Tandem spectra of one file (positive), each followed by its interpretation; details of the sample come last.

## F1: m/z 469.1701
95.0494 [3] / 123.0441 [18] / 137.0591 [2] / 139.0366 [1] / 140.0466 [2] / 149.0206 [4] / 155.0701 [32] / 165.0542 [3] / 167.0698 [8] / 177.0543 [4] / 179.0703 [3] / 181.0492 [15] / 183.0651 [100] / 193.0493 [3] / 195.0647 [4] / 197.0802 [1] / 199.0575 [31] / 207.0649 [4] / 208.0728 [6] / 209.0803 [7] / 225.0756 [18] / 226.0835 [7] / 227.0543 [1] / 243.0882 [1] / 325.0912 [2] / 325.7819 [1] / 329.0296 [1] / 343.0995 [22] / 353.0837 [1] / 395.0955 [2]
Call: Ion C22H29O11+, likely [M+H]+ of C22H28O11; structure open. RT = 244 s.
Structure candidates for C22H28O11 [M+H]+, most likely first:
  COc1cc(C(=O)C(CO)Oc2c(OC)cc(C(O)C(O)CO)cc2OC)cc(OC)c1O (in silico), p=13%
  not listed, p=87%

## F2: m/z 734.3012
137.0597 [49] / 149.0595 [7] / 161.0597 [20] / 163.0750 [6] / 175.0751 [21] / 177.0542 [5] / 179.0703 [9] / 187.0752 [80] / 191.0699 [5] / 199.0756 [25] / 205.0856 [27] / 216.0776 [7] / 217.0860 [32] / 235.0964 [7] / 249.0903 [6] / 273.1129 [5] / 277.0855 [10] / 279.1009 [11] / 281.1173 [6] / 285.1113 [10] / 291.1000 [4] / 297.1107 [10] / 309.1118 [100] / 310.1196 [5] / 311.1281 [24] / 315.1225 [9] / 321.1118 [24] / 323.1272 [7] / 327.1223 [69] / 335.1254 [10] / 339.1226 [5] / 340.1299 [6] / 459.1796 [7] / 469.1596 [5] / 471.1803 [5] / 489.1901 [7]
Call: Ion C36H48NO15+, likely [M+NH4]+ of C36H44O15; structure open. RT = 271 s

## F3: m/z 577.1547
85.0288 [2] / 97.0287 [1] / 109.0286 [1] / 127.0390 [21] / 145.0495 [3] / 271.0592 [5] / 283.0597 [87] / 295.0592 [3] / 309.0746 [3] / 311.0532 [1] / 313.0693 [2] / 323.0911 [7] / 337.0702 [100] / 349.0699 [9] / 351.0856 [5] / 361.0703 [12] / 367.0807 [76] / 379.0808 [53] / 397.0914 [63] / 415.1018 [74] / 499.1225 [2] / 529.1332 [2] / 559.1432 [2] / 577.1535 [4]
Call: Composition C27H29O14+; not identified further. RT = 242 s

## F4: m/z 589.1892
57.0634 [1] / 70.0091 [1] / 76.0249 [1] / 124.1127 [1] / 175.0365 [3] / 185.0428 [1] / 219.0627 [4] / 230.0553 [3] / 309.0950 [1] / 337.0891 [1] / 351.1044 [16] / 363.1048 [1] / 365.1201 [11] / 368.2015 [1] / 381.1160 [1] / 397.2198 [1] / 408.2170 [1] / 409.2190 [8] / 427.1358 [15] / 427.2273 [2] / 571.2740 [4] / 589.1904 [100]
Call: Ion C27H34NaO13+, likely [M+Na]+ of C27H34O13; structure open. RT = 268 s

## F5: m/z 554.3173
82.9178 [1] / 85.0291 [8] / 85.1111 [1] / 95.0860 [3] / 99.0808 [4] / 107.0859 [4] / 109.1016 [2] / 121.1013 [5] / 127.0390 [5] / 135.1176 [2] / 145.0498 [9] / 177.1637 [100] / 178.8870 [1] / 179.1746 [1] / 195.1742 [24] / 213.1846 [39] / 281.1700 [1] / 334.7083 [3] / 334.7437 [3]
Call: Ion C25H48NO12+, likely [M+NH4]+ of C25H44O12; structure open. RT = 237 s

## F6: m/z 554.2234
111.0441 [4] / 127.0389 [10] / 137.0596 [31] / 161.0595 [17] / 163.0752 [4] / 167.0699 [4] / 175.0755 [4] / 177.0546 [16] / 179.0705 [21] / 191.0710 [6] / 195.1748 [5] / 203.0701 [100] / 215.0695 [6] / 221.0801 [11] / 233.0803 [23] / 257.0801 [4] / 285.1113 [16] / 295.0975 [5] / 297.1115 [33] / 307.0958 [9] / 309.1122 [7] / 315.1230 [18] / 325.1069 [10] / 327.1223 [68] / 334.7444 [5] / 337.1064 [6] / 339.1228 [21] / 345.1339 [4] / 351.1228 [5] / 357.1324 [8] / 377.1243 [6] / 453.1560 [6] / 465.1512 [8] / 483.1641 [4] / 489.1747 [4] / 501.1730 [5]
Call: Ion C26H36NO12+, likely [M+NH4]+ of C26H32O12; structure open. RT = 259 s

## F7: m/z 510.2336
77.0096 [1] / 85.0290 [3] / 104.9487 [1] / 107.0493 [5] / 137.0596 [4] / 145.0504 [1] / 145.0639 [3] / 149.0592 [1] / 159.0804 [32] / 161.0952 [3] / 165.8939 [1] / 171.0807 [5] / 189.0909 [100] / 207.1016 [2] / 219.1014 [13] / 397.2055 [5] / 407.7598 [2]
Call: Ion C25H36NO10+, likely [M+NH4]+ of C25H32O10; structure open. RT = 261 s.
Structure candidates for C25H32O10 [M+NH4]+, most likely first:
  COc1cc(C2c3cc(O)ccc3CC(CO)C2COC2OC(CO)C(O)C(O)C2O)ccc1O, p=25%
  COc1cc(C2OCC(Cc3ccc(O)cc3)C2COC2OC(CO)C(O)C(O)C2O)ccc1O (in silico), p=4%
  Schizandriside, COc1cc(C2c3cc(O)c(OC)cc3CC(CO)C2COC2OCC(O)C(O)C2O)ccc1O, p=4%
  not listed, p=67%

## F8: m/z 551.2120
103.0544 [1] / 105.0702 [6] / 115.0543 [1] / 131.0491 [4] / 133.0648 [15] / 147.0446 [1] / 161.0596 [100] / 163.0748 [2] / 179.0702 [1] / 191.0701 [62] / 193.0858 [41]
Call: Level 3: related to the [M+H-H2O]+ ion of a known compound, COc1ccc(C(OC2OC(CO)C(O)C(O)C2O)C(CO)Oc2ccc(C=CCO)cc2OC)cc1O, with +CH2O (+30.0106 Da). Ion formula C27H35O12+. The formula is firmer than the structure. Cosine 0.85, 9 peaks. RT = 248 s

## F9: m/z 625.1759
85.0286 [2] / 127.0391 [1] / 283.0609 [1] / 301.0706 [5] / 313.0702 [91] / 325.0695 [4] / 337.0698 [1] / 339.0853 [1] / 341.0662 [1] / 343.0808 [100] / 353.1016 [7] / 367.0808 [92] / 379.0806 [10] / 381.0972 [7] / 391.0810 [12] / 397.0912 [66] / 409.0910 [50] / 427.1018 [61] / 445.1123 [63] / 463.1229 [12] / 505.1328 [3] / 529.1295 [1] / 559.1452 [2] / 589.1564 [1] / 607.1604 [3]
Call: Composition C28H33O16+; not identified further. Class: Flavonoids. RT = 245 s

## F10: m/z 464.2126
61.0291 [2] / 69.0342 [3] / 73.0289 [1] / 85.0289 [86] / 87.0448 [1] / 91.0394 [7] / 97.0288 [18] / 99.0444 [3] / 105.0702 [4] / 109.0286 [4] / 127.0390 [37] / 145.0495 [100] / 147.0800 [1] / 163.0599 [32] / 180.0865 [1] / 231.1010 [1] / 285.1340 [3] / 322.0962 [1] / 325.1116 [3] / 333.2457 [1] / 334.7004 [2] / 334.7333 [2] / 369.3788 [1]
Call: Ion C20H34NO11+, likely [M+NH4]+ of C20H30O11; structure open. RT = 239 s.
Structure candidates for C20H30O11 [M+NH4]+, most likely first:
  OCC1OC(OCC2OC(OCCc3ccccc3)C(O)C(O)C2O)C(O)C(O)C1O, p=13%
  Phenethyl sophoroside, OCC1OC(OC2C(OCCc3ccccc3)OC(CO)C(O)C2O)C(O)C(O)C1O, p=7%
  not listed, p=80%

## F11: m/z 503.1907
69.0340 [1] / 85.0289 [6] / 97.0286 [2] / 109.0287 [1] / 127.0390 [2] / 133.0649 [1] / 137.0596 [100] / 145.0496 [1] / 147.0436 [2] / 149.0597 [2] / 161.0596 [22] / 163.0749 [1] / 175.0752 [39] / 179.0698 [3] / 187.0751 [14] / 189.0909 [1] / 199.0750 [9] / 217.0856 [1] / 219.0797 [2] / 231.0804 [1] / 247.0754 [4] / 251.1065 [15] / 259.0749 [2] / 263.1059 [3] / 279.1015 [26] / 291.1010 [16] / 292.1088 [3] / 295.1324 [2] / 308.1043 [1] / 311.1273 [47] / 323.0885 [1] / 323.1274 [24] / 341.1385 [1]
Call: Composition C26H31O10+; not identified further. RT = 249 s

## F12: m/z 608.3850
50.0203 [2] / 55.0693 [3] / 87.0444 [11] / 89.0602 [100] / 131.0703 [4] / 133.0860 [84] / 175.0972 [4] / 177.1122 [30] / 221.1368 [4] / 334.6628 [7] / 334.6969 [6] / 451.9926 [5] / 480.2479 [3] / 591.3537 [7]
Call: C26H54O14, [M+NH4]+: HO-PEG13-OH or an isomer (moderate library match). OCCOCCOCCOCCOCCOCCOCCOCCOCCOCCOCCOCCOCCO. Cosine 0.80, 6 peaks. RT = 258 s

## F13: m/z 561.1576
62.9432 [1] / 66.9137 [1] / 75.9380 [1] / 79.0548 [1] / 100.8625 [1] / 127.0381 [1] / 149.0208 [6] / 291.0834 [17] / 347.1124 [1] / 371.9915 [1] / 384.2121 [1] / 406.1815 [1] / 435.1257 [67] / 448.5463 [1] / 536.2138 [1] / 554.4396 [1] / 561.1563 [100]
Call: Composition C25H30NaO13+; not identified further. RT = 262 s

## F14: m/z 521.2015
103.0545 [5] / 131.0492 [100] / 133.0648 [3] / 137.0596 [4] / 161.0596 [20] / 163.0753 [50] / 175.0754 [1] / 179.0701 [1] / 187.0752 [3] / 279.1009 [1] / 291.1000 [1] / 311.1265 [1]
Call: Composition C26H33O11+; not identified further. RT = 228 s

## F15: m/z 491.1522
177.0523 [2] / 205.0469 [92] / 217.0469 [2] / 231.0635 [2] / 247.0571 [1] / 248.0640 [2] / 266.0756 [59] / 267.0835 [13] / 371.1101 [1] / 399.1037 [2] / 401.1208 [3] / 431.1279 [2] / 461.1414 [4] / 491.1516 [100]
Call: Ion C22H28NaO11+, likely [M+Na]+ of C22H28O11; structure open. RT = 246 s.
Structure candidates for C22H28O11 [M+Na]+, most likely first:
  COc1cc(C(=O)C(CO)Oc2c(OC)cc(C(O)C(O)CO)cc2OC)cc(OC)c1O (in silico), p=19%
  not listed, p=81%

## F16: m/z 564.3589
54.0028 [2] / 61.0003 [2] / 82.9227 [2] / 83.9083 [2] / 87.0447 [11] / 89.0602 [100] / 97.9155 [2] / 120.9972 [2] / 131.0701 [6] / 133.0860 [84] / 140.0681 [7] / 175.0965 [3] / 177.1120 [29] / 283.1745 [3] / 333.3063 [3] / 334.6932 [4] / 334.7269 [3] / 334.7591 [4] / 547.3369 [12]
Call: C24H50O13, seen as [M+NH4]+; assigned to dodecaethylene glycol, OCCOCCOCCOCCOCCOCCOCCOCCOCCOCCOCCOCCO. Class: Organooxygen compounds. RT = 253 s.
Structure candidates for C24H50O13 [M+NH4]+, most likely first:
  dodecaethylene glycol, OCCOCCOCCOCCOCCOCCOCCOCCOCCOCCOCCOCCO, p=96%
  not listed, p=4%

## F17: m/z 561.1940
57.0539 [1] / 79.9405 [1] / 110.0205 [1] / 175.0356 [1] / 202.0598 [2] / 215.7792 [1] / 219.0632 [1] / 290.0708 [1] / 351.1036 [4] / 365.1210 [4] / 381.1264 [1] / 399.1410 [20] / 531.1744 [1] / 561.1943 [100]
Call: Ion C26H34NaO12+, likely [M+Na]+ of C26H34O12; structure open. Class: Lignan glycosides. RT = 217 s.
Structure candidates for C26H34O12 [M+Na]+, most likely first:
  Citrusin A, COc1cc(C=CCO)ccc1OC(CO)C(O)c1ccc(OC2OC(CO)C(O)C(O)C2O)c(OC)c1, p=45%
  COc1cc(C(O)C(COC2OC(CO)C(O)C(O)C2O)Oc2ccc(C=CCO)cc2OC)ccc1O, p=4%
  COc1ccc(C=CCO)cc1OC(CO)C(O)c1ccc(OC2OC(CO)C(O)C(O)C2O)c(OC)c1, p=3%
  not listed, p=48%

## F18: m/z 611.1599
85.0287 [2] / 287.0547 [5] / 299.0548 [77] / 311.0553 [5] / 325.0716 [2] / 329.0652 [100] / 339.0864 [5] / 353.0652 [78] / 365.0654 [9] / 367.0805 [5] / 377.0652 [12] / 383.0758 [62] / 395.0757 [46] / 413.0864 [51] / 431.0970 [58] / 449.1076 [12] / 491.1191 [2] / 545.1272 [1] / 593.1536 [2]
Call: Composition C27H31O16+; not identified further. Class: Flavonoids. RT = 225 s

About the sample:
Source: Saponaria officinalis
MS platform: Orbitrap Fusion
Study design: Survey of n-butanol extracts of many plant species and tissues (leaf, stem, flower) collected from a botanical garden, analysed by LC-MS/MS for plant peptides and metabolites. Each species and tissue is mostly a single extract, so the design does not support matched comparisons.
Material: stem
Setting: botanical garden, adult live plants
Project: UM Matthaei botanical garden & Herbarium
